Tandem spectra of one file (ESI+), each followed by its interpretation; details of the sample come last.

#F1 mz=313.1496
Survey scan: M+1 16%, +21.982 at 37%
mass=70.065, height=100 [C4H8N+]; mass=86.060, height=12 [C4H8NO+]; mass=95.086, height=7 [C7H11+]; mass=103.087, height=4; mass=114.054, height=25 [C5H8NO2+ loss of C8H13N3O3]; mass=115.086, height=54 [C5H11N2O+ loss of C8H10N2O4]; mass=142.049, height=20 [C6H8NO3+ loss of C7H13N3O2]; mass=171.076, height=6 [C7H11N2O3+ loss of C6H10N2O2]; mass=181.060, height=10 [C8H9N2O3+ loss of C5H12N2O2]; mass=199.071, height=8 [C8H11N2O4+ loss of C5H10N2O]
mass=206.264, height=4; mass=221.822, height=4; mass=231.844, height=4; mass=268.128, height=5 [C12H18N3O4+ loss of CH3NO]; mass=268.144, height=4; mass=286.979, height=4; mass=295.139, height=17 [C13H19N4O4+ loss of H2O]
Best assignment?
Ion formula C13H21N4O5+; adduct and structure open. Class: Carboxylic acids and derivatives. Confidence 1.00. RT = 7.7 min Energy setting: 35.

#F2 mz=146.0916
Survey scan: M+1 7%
mass=52.075, height=7; mass=60.055, height=22; mass=60.926, height=9; mass=62.929, height=14; mass=69.033, height=9 [C4H5O+ loss of CH7N3O]; mass=86.060, height=100 [C4H8NO+ loss of CH4N2O]; mass=87.044, height=66 [C4H7O2+ loss of CH5N3]; mass=87.063, height=33; mass=88.966, height=7; mass=100.111, height=22
mass=104.070, height=10 [C4H10NO2+ loss of CH2N2]; mass=111.055, height=8 [C5H7N2O+ loss of H2O + NH3]; mass=128.081, height=14 [C5H10N3O+ loss of H2O]; mass=146.092, height=63 [precursor]
What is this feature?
C5H12N3O2+; most likely C5H11N3O2 as [M+H]+. No structure assigned. Confidence 0.98. RT = 7.6 min Energy setting: 35.
Possible structures for C5H11N3O2 [M+H]+ (probability): 4-guanidinobutanoic acid, NC(N)=NCCCC(=O)O (40%); 4-(hydrazinylmethylideneamino)butanoic acid, NN=CNCCCC(=O)O (9%); none of these (51%)

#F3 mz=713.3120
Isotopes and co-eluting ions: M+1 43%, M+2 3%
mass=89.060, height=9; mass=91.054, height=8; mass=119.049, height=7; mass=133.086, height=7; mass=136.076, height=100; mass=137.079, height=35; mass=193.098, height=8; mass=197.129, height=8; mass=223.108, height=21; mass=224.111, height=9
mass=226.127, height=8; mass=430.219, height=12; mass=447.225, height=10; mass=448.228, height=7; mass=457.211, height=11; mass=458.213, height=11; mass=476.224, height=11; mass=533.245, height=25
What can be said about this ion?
No annotation. RT = 7.6 min Energy setting: 35.

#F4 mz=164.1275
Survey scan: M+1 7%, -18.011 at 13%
mass=58.065, height=70 [C3H8N+ loss of C4H10O3]; mass=59.894, height=20; mass=75.056, height=18; mass=102.091, height=41 [C5H12NO+ loss of C2H6O2]; mass=120.101, height=41 [C5H14NO2+ loss of C2H4O]; mass=164.128, height=100 [precursor]
What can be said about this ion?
Ion formula C7H18NO3+; adduct and structure open. Confidence 0.98. RT = 7.7 min Energy setting: 35.
Possible structures (probability): tris(2-hydroxyethyl)-methylazanium, C[N+](CCO)(CCO)CCO as [M]+ (6%); 1-(dimethylamino)-3-(1-hydroxyethoxy)propan-2-ol, CC(O)OCC(O)CN(C)C as [M+H]+ (4%); none of these (90%)

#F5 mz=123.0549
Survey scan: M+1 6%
mass=54.033, height=5 [C3H4N+ loss of C3H3NO]; mass=61.889, height=1; mass=68.049, height=10 [C4H6N+ loss of C2HNO]; mass=74.913, height=1; mass=81.044, height=100 [C4H5N2+ loss of C2H2O]; mass=95.060, height=37 [C5H7N2+ loss of CO]; mass=99.055, height=5; mass=116.988, height=1; mass=123.055, height=37 [precursor]
Which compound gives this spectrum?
Ion formula C6H7N2O+; adduct and structure open. Class: Azoles. Confidence 1.00. RT = 7.6 min Energy setting: 35.

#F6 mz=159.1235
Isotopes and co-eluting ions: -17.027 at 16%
mass=62.949, height=16; mass=72.081, height=25 [C4H10N+ loss of C2H5N3O]; mass=95.058, height=16; mass=100.075, height=100 [C5H10NO+ loss of CH5N3]; mass=100.079, height=23; mass=113.107, height=36; mass=142.097, height=23 [C6H12N3O+ loss of NH3]; mass=159.124, height=28 [precursor]
Annotation?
C6H15N4O+; most likely C6H14N4O as [M+H]+. No structure assigned. Confidence 0.90. RT = 7.6 min Energy setting: 35.
Possible structures for C6H14N4O [M+H]+ (probability): N-[3-(diaminomethylideneamino)propyl]acetamide, CC(=O)NCCCN=C(N)N (6%); 2-[(4S)-4-amino-5-oxopentyl]guanidine, N=C(N)NCCCC(N)C=O (4%); CN(C=O)CCCN=C(N)N (in silico) (3%); N-[4-(diaminomethylideneamino)butyl]formamide, N=C(N)NCCCCNC=O (in silico) (3%); none of these (84%)

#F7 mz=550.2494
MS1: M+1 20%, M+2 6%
mass=86.096, height=6 [C5H12N+]; mass=89.059, height=10 [C4H9O2+]; mass=91.054, height=3; mass=119.048, height=3; mass=133.085, height=5 [C6H13O3+]; mass=136.075, height=100 [C8H10NO+]; mass=197.127, height=6 [C10H17N2O2+]; mass=205.096, height=6 [C11H13N2O2+]; mass=223.107, height=26 [C11H15N2O3+]; mass=225.123, height=4 [C11H17N2O3+]
mass=239.102, height=21 [C11H15N2O4+]; mass=251.101, height=7 [C12H15N2O4+]; mass=294.143, height=3; mass=312.154, height=7 [C14H22N3O5+]; mass=326.133, height=7 [C14H20N3O6+]; mass=429.212, height=10; mass=447.223, height=8; mass=457.208, height=9
Best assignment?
C25H36N5O9+; most likely C25H35N5O9 as [M+H]+. No structure assigned. Class: Polypeptides. Confidence 0.98. RT = 7.7 min Energy setting: 35.
Possible structures for C25H35N5O9 [M+H]+ (probability): CC(C)CC(NC(=O)C1CCC(=O)N1)C(=O)NC(CO)C(=O)NC(Cc1ccc(O)cc1)C(=O)NCC(=O)O (in silico) (12%); CCC(C)C(NC(=O)C1CCC(=O)N1)C(=O)NC(CO)C(=O)NC(Cc1ccc(O)cc1)C(=O)NCC(=O)O (in silico) (4%); none of these (84%)

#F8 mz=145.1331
mass=60.044, height=1; mass=62.929, height=29; mass=69.069, height=5 [C5H9+ loss of C2H8N2O]; mass=72.044, height=1; mass=85.076, height=14 [C4H9N2+ loss of C3H8O]; mass=86.060, height=100 [C4H8NO+ loss of C3H9N]; mass=86.096, height=32 [C5H12N+ loss of C2H5NO]; mass=103.086, height=6 [C4H11N2O+ loss of C3H6]; mass=103.955, height=5; mass=121.966, height=24
mass=128.106, height=8 [C7H14NO+ loss of NH3]; mass=145.133, height=4 [precursor]
What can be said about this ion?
C7H17N2O+; most likely C7H16N2O as [M+H]+. No structure assigned. Confidence 0.93. RT = 7.6 min Energy setting: 35.

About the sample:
Organism: Homo sapiens
Mass spectrometer: Obitrap ID-X Tribrid
Study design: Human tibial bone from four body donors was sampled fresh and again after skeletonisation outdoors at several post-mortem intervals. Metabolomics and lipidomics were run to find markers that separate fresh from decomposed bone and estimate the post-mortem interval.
Method: HILIC, positive ESI, metabolomics
Material: tibial bone
Clinical group: deceased body donor
Decomposition stage: Skeletonised
Time: 872 days post-mortem
Dataset: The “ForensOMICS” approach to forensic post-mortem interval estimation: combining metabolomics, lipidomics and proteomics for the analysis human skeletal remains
